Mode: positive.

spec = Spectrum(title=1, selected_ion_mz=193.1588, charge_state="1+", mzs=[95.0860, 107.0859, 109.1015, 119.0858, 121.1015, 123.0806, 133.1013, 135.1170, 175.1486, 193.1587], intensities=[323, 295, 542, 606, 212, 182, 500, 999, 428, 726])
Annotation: The ion is C13H21O+. Estimated probability 1.00.
Assigned peaks: 95.0860: C7H11+ loss of C6H10O; 107.0859: C8H11+ loss of C5H10O; 109.1015: C8H13+ loss of C5H8O; 119.0858: C9H11+ loss of C4H10O; 121.1015: C9H13+ loss of C4H8O; 123.0806: C8H11O+ loss of C5H10; 133.1013: C10H13+ loss of C3H8O; 135.1170: C10H15+ loss of C3H6O; 175.1486: C13H19+ loss of H2O; 193.1587: precursor

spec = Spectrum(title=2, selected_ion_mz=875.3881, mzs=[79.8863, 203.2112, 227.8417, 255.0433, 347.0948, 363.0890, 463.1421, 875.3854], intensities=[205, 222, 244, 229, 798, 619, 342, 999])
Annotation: No annotation.

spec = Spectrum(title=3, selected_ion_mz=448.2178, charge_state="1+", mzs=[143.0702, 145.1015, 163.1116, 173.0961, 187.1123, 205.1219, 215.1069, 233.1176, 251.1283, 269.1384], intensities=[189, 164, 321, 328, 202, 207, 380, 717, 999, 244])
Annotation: Likely formula C20H30O10 ([M+NH4]+, ion C20H34NO10+). Estimated probability 0.94.
Possible structures for C20H30O10 [M+NH4]+ (probability): CC(C=CC(=O)O)=CC=CCC(OC1OC(CO)C(O)C(O)C1O)C(C)CC(=O)O 0.41; something else 0.59
Assigned peaks: 143.0702: C7H11O3+; 145.1015: C11H13+; 163.1116: C11H15O+; 173.0961: C12H13O+; 187.1123: C13H15O+; 205.1219: C13H17O2+; 215.1069: C14H15O2+; 233.1176: C14H17O3+; 251.1283: C14H19O4+ loss of C6H15NO6; 269.1384: C14H21O5+ loss of C6H13NO5

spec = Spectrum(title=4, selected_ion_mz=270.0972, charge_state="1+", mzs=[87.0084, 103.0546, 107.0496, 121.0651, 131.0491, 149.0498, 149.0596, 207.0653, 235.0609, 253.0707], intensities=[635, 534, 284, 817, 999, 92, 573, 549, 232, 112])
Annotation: Likely formula C12H12O6 ([M+NH4]+, ion C12H16NO6+). Estimated probability 0.99.
Possible structures for C12H12O6 [M+NH4]+ (probability): O=C(O)CC(=O)OC(Cc1ccccc1)C(=O)O (in silico) 0.13; something else 0.87
Assigned peaks: 87.0084: C3H3O3+ loss of C9H13NO3; 103.0546: C8H7+ loss of C4H9NO6; 107.0496: C7H7O+ loss of C5H9NO5; 121.0651: C8H9O+ loss of C4H7NO5; 131.0491: C9H7O+ loss of C3H9NO5; 149.0596: C9H9O2+ loss of C3H7NO4; 207.0653: C11H11O4+ loss of CH5NO2; 235.0609: C12H11O5+ loss of H2O + NH3; 253.0707: C12H13O6+ loss of NH3

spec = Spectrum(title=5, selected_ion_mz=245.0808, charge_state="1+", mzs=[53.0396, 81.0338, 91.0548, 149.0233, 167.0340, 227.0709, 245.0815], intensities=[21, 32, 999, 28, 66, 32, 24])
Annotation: Likely formula C14H12O4 ([M+H]+, ion C14H13O4+). Likely class: Benzene and substituted derivatives. Estimated probability 0.99.
Possible structures for C14H12O4 [M+H]+ (probability): 2-hydroxy-4-phenylmethoxybenzoic acid, O=C(O)c1ccc(OCc2ccccc2)cc1O 0.10; something else 0.90
Assigned peaks: 91.0548: C7H7+ loss of C7H6O4; 167.0340: C8H7O4+ loss of C6H6; 245.0815: precursor

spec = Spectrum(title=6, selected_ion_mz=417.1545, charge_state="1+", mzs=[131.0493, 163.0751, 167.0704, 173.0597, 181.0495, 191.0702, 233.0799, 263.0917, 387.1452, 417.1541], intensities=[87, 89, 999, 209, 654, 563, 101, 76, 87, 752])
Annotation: The ion is C22H25O8+. Likely class: Furanoid lignans. Estimated probability 1.00.
Assigned peaks: 131.0493: C9H7O+; 163.0751: C10H11O2+; 167.0704: C9H11O3+; 173.0597: C11H9O2+; 181.0495: C9H9O4+; 191.0702: C11H11O3+; 263.0917: C14H15O5+ loss of C8H10O3; 387.1452: C21H23O7+ loss of CH2O; 417.1541: precursor

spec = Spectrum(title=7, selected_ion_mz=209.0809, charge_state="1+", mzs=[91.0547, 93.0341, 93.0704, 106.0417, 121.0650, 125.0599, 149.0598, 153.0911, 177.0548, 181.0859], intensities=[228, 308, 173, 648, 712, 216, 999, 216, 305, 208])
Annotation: The ion is C11H13O4+. Estimated probability 1.00.
Assigned peaks: 91.0547: C7H7+ loss of C4H6O4; 93.0341: C6H5O+ loss of C5H8O3; 93.0704: C7H9+ loss of C4H4O4; 106.0417: C7H6O+•; 121.0650: C8H9O+ loss of C3H4O3; 125.0599: C7H9O2+ loss of C4H4O2; 149.0598: C9H9O2+ loss of C2H4O2; 153.0911: C9H13O2+ loss of C2O2; 177.0548: C10H9O3+ loss of CH4O; 181.0859: C10H13O3+ loss of CO

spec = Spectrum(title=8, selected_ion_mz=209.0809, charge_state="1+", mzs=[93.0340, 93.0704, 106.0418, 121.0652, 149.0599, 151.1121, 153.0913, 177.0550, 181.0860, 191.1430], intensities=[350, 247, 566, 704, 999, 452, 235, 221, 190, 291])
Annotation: The ion is C11H13O4+. Estimated probability 1.00.
Assigned peaks: 93.0340: C6H5O+ loss of C5H8O3; 93.0704: C7H9+ loss of C4H4O4; 106.0418: C7H6O+•; 121.0652: C8H9O+ loss of C3H4O3; 149.0599: C9H9O2+ loss of C2H4O2; 153.0913: C9H13O2+ loss of C2O2; 177.0550: C10H9O3+ loss of CH4O; 181.0860: C10H13O3+ loss of CO

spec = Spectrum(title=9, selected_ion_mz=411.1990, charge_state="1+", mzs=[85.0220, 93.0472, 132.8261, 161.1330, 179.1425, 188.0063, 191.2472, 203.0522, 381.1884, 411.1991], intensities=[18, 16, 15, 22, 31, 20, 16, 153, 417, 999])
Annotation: Likely formula C19H32O8 ([M+Na]+, ion C19H32NaO8+). Estimated probability 0.96.
Assigned peaks: 161.1330: C12H17+; 179.1425: C12H19O+; 203.0522: C6H12NaO6+; 381.1884: C18H30NaO7+ loss of CH2O; 411.1991: precursor

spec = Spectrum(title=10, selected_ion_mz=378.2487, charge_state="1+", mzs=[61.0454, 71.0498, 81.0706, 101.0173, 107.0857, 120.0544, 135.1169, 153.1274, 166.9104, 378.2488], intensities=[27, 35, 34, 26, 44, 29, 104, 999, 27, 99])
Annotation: Likely formula C18H32O7 ([M+NH4]+, ion C18H36NO7+). Estimated probability 0.90.
Assigned peaks: 107.0857: C8H11+; 135.1169: C10H15+; 153.1274: C10H17O+; 378.2488: precursor

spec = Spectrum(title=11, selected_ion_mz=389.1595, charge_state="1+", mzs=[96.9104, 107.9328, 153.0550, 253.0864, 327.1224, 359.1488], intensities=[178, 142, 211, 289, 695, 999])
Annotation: The ion is C21H25O7+. Estimated probability 0.98.
Assigned peaks: 153.0550: C8H9O3+; 253.0864: C16H13O3+ loss of C5H12O4; 359.1488: C20H23O6+ loss of CH2O

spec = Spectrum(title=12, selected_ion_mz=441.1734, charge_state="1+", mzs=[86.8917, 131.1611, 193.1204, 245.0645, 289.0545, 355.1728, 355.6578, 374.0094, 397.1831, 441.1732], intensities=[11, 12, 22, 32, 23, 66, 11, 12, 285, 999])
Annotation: Likely formula C19H30O10 ([M+Na]+, ion C19H30NaO10+). Estimated probability 0.98.
Assigned peaks: 193.1204: C10H18NaO2+; 245.0645: C8H14NaO7+ loss of C11H16O3; 289.0545: C9H14NaO9+ loss of C10H16O; 355.1728: C16H28NaO7+ loss of C3H2O3; 397.1831: C18H30NaO8+ loss of CO2; 441.1732: precursor

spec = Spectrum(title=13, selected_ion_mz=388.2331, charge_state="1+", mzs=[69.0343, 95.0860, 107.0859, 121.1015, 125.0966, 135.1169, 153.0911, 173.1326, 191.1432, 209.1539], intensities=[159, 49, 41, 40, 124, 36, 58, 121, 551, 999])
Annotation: Likely formula C19H30O7 ([M+NH4]+, ion C19H34NO7+). Estimated probability 0.98.
Assigned peaks: 69.0343: C4H5O+; 95.0860: C7H11+; 107.0859: C8H11+; 121.1015: C9H13+; 125.0966: C8H13O+; 153.0911: C9H13O2+; 173.1326: C13H17+; 191.1432: C13H19O+ loss of C6H15NO6; 209.1539: C13H21O2+ loss of C6H13NO5

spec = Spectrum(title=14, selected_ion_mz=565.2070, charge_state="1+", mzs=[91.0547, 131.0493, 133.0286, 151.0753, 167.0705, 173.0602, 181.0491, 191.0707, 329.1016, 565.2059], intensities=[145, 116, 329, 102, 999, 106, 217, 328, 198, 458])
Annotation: The ion is C31H33O10+. Estimated probability 0.93.
Assigned peaks: 91.0547: C7H7+; 131.0493: C9H7O+; 133.0286: C8H5O2+; 151.0753: C9H11O2+; 167.0705: C9H11O3+; 173.0602: C11H9O2+; 181.0491: C9H9O4+; 191.0707: C11H11O3+; 565.2059: precursor

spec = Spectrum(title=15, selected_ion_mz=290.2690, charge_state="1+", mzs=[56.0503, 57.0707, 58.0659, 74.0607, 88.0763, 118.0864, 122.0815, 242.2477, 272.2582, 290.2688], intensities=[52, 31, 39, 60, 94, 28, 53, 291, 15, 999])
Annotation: Likely formula C16H35NO3 ([M+H]+, ion C16H36NO3+). Estimated probability 0.90.
Possible structures for C16H35NO3 [M+H]+ (probability): N,N-bis(2-hydroxyethyl)dodecan-1-amine oxide, CCCCCCCCCCCC[N+]([O-])(CCO)CCO 0.49; something else 0.51
Assigned peaks: 56.0503: C3H6N+; 57.0707: C4H9+; 58.0659: C3H8N+; 74.0607: C3H8NO+; 88.0763: C4H10NO+; 118.0864: C5H12NO2+ loss of C11H24O; 122.0815: C4H12NO3+ loss of C12H24; 242.2477: C15H32NO+ loss of CH4O2; 272.2582: C16H34NO2+ loss of H2O; 290.2688: precursor

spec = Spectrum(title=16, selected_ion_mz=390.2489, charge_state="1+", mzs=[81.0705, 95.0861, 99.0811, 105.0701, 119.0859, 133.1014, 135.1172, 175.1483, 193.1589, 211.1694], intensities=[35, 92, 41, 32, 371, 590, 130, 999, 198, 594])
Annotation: The ion is C19H36NO7+. Likely class: Prenol lipids. Estimated probability 1.00.
Assigned peaks: 95.0861: C7H11+; 99.0811: C6H11O+; 119.0859: C9H11+; 133.1014: C10H13+; 135.1172: C10H15+; 175.1483: C13H19+; 193.1589: C13H21O+ loss of C6H15NO6; 211.1694: C13H23O2+ loss of C6H13NO5

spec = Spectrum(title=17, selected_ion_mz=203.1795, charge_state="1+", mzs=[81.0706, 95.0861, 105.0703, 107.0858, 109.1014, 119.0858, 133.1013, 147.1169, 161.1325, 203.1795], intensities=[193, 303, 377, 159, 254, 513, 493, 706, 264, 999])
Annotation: The ion is C15H23+. Estimated probability 1.00.
Assigned peaks: 81.0706: C6H9+ loss of C9H14; 95.0861: C7H11+ loss of C8H12; 105.0703: C8H9+ loss of C7H14; 107.0858: C8H11+ loss of C7H12; 109.1014: C8H13+ loss of C7H10; 119.0858: C9H11+ loss of C6H12; 133.1013: C10H13+ loss of C5H10; 147.1169: C11H15+ loss of C4H8; 161.1325: C12H17+ loss of C3H6; 203.1795: precursor

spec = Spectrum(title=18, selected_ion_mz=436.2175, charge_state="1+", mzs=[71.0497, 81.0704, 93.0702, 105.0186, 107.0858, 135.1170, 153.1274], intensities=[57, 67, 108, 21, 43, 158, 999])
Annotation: Likely formula C19H30O10 ([M+NH4]+, ion C19H34NO10+). Estimated probability 0.98.
Assigned peaks: 71.0497: C4H7O+; 81.0704: C6H9+; 93.0702: C7H9+; 107.0858: C8H11+; 135.1170: C10H15+; 153.1274: C10H17O+

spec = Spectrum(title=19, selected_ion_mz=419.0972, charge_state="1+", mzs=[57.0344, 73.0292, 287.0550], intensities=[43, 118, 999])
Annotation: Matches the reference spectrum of Kaempferol-3-O-arabinoside. Formula C20H18O10, ion [M+H]+, structure O=c1c(OC2OCC(O)C(O)C2O)c(-c2ccc(O)cc2)oc2cc(O)cc(O)c12. Stereochemistry is not determined.
Assigned peaks: 57.0344: C3H5O+; 73.0292: C3H5O2+; 287.0550: C15H11O6+ loss of C5H8O4

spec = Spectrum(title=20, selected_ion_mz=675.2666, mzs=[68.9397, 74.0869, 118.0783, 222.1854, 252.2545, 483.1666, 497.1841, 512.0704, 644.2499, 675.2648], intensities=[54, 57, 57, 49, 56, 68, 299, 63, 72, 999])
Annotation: Unassigned.

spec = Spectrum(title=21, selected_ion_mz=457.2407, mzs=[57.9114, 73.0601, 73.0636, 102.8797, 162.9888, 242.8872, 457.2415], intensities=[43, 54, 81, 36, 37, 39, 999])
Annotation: Not annotated.

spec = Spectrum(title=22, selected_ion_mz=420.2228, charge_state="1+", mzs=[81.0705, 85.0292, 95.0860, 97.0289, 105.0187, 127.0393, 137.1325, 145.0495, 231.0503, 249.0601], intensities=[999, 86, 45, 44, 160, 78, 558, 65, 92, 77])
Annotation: Likely formula C19H30O9 ([M+NH4]+, ion C19H34NO9+). Estimated probability 0.97.
Possible structures for C19H30O9 [M+NH4]+ (probability): C=CC(C)(CCC=C(C)C)OC1OC(COC(=O)CC(=O)O)C(O)C(O)C1O 0.44; CC(C)=CCCC(C)=CCOC1OC(COC(=O)CC(=O)O)C(O)C(O)C1O 0.33; something else 0.23
Assigned peaks: 81.0705: C6H9+; 85.0292: C4H5O2+; 95.0860: C7H11+; 97.0289: C5H5O2+; 105.0187: C3H5O4+; 127.0393: C6H7O3+; 137.1325: C10H17+; 145.0495: C6H9O4+; 231.0503: C9H11O7+ loss of C10H23NO2

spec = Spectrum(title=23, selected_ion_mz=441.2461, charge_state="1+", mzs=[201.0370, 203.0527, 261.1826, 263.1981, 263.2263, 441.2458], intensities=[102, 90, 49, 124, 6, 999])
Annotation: Likely formula C21H38O8 ([M+Na]+, ion C21H38NaO8+). Estimated probability 0.99.
Assigned peaks: 201.0370: C6H10NaO6+; 203.0527: C6H12NaO6+; 261.1826: C15H26NaO2+ loss of C6H12O6; 263.1981: C15H28NaO2+ loss of C6H10O6; 441.2458: precursor

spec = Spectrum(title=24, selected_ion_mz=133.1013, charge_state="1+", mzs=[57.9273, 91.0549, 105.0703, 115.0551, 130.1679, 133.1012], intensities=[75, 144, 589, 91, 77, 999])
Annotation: The ion is C10H13+. Possibly formed in the source. Estimated probability 1.00.
Assigned peaks: 91.0549: C7H7+ loss of C3H6; 105.0703: C8H9+ loss of C2H4; 133.1012: precursor

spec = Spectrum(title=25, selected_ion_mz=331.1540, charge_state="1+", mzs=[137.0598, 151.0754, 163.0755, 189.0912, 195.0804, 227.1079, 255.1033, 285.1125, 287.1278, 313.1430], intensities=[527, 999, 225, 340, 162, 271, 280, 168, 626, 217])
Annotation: The ion is C19H23O5+. Estimated probability 1.00.
Assigned peaks: 137.0598: C8H9O2+ loss of C11H14O3; 151.0754: C9H11O2+ loss of C10H12O3; 163.0755: C10H11O2+ loss of C9H12O3; 189.0912: C12H13O2+ loss of C7H10O3; 195.0804: C14H11O+ loss of C5H12O4; 227.1079: C15H15O2+ loss of C4H8O3; 285.1125: C17H17O4+ loss of C2H6O; 287.1278: C17H19O4+ loss of C2H4O

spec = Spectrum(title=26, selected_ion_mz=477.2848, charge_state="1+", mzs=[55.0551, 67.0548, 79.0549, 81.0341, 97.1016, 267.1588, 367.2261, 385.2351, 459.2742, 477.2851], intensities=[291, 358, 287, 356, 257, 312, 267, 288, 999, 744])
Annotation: The ion is C27H41O7+. Estimated probability 0.95.
Assigned peaks: 55.0551: C4H7+; 67.0548: C5H7+; 79.0549: C6H7+; 81.0341: C5H5O+; 97.1016: C7H13+; 267.1588: C15H23O4+; 459.2742: C27H39O6+ loss of H2O; 477.2851: precursor

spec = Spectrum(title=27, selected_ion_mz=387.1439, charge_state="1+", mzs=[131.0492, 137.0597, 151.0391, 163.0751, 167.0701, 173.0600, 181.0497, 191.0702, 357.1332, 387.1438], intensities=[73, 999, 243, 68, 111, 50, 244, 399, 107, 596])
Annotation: The ion is C21H23O7+. Estimated probability 1.00.
Assigned peaks: 131.0492: C9H7O+; 137.0597: C8H9O2+; 151.0391: C8H7O3+; 163.0751: C10H11O2+; 167.0701: C9H11O3+; 173.0600: C11H9O2+; 181.0497: C9H9O4+; 191.0702: C11H11O3+ loss of C10H12O4; 357.1332: C20H21O6+ loss of CH2O; 387.1438: precursor

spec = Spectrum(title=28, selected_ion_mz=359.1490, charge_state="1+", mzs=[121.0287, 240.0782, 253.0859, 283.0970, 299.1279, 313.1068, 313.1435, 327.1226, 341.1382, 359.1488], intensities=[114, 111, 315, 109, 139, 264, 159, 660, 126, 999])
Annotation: Likely formula C20H22O6 ([M+H]+, ion C20H23O6+). Estimated probability 0.98.
Possible structures for C20H22O6 [M+H]+ (probability): COc1cc(-c2cc3cc(CCCO)cc(OC)c3o2)cc(OC)c1O 0.49; something else 0.51
Assigned peaks: 121.0287: C7H5O2+; 240.0782: C15H12O3+•; 253.0859: C16H13O3+ loss of C4H10O3; 283.0970: C17H15O4+ loss of C3H8O2; 299.1279: C18H19O4+ loss of C2H4O2; 313.1068: C18H17O5+ loss of C2H6O; 313.1435: C19H21O4+ loss of CH2O2; 327.1226: C19H19O5+ loss of CH4O; 341.1382: C20H21O5+ loss of H2O; 359.1488: precursor

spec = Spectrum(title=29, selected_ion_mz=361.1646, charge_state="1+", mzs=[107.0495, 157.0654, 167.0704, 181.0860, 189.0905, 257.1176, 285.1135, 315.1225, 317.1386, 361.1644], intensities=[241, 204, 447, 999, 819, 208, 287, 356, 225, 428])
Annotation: The ion is C20H25O6+. Estimated probability 1.00.
Assigned peaks: 107.0495: C7H7O+; 157.0654: C11H9O+; 167.0704: C9H11O3+ loss of C11H14O3; 181.0860: C10H13O3+ loss of C10H12O3; 189.0905: C12H13O2+ loss of C8H12O4; 257.1176: C16H17O3+ loss of C4H8O3; 285.1135: C17H17O4+ loss of C3H8O2; 315.1225: C18H19O5+ loss of C2H6O; 317.1386: C18H21O5+ loss of C2H4O; 361.1644: precursor

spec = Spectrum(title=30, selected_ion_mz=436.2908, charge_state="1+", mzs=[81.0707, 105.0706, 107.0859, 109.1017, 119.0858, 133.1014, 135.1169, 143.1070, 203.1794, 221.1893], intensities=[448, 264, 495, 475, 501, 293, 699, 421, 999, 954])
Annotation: Likely formula C21H38O8 ([M+NH4]+, ion C21H42NO8+). Estimated probability 0.97.
Assigned peaks: 81.0707: C6H9+; 105.0706: C8H9+; 107.0859: C8H11+; 109.1017: C8H13+; 119.0858: C9H11+; 133.1014: C10H13+; 135.1169: C10H15+; 143.1070: C8H15O2+; 203.1794: C15H23+

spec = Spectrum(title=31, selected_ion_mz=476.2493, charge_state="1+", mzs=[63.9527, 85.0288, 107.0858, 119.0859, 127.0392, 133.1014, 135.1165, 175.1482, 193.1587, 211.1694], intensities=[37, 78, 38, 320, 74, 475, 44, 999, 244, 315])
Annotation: Likely formula C22H34O10 ([M+NH4]+, ion C22H38NO10+). Estimated probability 0.93.
Possible structures for C22H34O10 [M+NH4]+ (probability): CC1=CC(=O)CC(C)(C)C1CCC(C)OC1OC(COC(=O)CC(=O)O)C(O)C(O)C1O 0.38; CC(=O)CCC1=C(C)CC(OC2OC(COC(=O)CC(=O)O)C(O)C(O)C2O)CC1(C)C (in silico) 0.04; something else 0.58
Assigned peaks: 85.0288: C4H5O2+; 119.0859: C9H11+; 127.0392: C6H7O3+; 133.1014: C10H13+; 135.1165: C10H15+; 175.1482: C13H19+; 193.1587: C13H21O+; 211.1694: C13H23O2+

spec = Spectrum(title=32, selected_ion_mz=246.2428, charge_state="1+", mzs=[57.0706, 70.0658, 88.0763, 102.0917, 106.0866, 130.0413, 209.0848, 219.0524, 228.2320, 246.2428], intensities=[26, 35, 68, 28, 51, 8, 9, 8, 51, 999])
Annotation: The ion is C14H32NO2+. Estimated probability 1.00.
Assigned peaks: 57.0706: C4H9+ loss of C10H23NO2; 228.2320: C14H30NO+ loss of H2O; 246.2428: precursor

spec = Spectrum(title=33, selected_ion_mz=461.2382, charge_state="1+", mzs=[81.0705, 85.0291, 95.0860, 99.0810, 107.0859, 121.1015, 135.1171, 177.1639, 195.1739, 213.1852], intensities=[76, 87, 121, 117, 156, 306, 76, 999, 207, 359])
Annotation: The ion is C22H37O10+. Estimated probability 1.00.
Assigned peaks: 81.0705: C6H9+; 85.0291: C4H5O2+; 95.0860: C7H11+; 99.0810: C6H11O+; 107.0859: C8H11+; 121.1015: C9H13+; 135.1171: C10H15+; 177.1639: C13H21+; 195.1739: C13H23O+; 213.1852: C13H25O2+

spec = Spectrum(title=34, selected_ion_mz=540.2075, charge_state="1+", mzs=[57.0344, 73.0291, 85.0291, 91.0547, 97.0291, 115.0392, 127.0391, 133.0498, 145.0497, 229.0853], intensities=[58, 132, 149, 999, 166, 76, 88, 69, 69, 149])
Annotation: Likely formula C25H30O12 ([M+NH4]+, ion C25H34NO12+). Estimated probability 0.97.
Assigned peaks: 57.0344: C3H5O+; 73.0291: C3H5O2+; 85.0291: C4H5O2+; 91.0547: C7H7+; 97.0291: C5H5O2+; 115.0392: C5H7O3+; 127.0391: C6H7O3+; 133.0498: C5H9O4+; 145.0497: C6H9O4+

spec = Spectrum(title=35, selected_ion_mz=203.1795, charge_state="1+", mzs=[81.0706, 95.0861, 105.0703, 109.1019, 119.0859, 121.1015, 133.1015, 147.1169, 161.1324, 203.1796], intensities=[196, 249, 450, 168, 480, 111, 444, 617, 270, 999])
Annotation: The ion is C15H23+. Estimated probability 1.00.
Assigned peaks: 81.0706: C6H9+ loss of C9H14; 95.0861: C7H11+ loss of C8H12; 105.0703: C8H9+ loss of C7H14; 109.1019: C8H13+ loss of C7H10; 119.0859: C9H11+ loss of C6H12; 121.1015: C9H13+ loss of C6H10; 133.1015: C10H13+ loss of C5H10; 147.1169: C11H15+ loss of C4H8; 161.1324: C12H17+ loss of C3H6; 203.1796: precursor

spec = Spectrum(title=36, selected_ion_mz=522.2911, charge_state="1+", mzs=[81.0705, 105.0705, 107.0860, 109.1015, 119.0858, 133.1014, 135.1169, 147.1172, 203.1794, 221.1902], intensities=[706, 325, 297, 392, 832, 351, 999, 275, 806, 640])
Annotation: Likely formula C24H40O11 ([M+NH4]+, ion C24H44NO11+). Estimated probability 0.94.
Assigned peaks: 81.0705: C6H9+; 105.0705: C8H9+; 107.0860: C8H11+; 109.1015: C8H13+; 119.0858: C9H11+; 133.1014: C10H13+; 135.1169: C10H15+; 147.1172: C11H15+; 203.1794: C15H23+; 221.1902: C15H25O+

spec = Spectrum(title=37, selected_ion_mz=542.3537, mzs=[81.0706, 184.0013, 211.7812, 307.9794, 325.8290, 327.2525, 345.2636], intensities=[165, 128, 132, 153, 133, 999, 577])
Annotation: Unknown.

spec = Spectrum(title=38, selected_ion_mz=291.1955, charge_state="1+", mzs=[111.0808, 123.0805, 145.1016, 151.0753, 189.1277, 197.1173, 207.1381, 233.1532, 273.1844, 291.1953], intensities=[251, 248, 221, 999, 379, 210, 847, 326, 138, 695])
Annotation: The ion is C18H27O3+. Estimated probability 0.99.
Assigned peaks: 111.0808: C7H11O+ loss of C11H16O2; 123.0805: C8H11O+ loss of C10H16O2; 145.1016: C11H13+ loss of C7H14O3; 151.0753: C9H11O2+ loss of C9H16O; 189.1277: C13H17O+ loss of C5H10O2; 197.1173: C11H17O3+ loss of C7H10; 207.1381: C13H19O2+ loss of C5H8O; 233.1532: C15H21O2+ loss of C3H6O; 291.1953: precursor
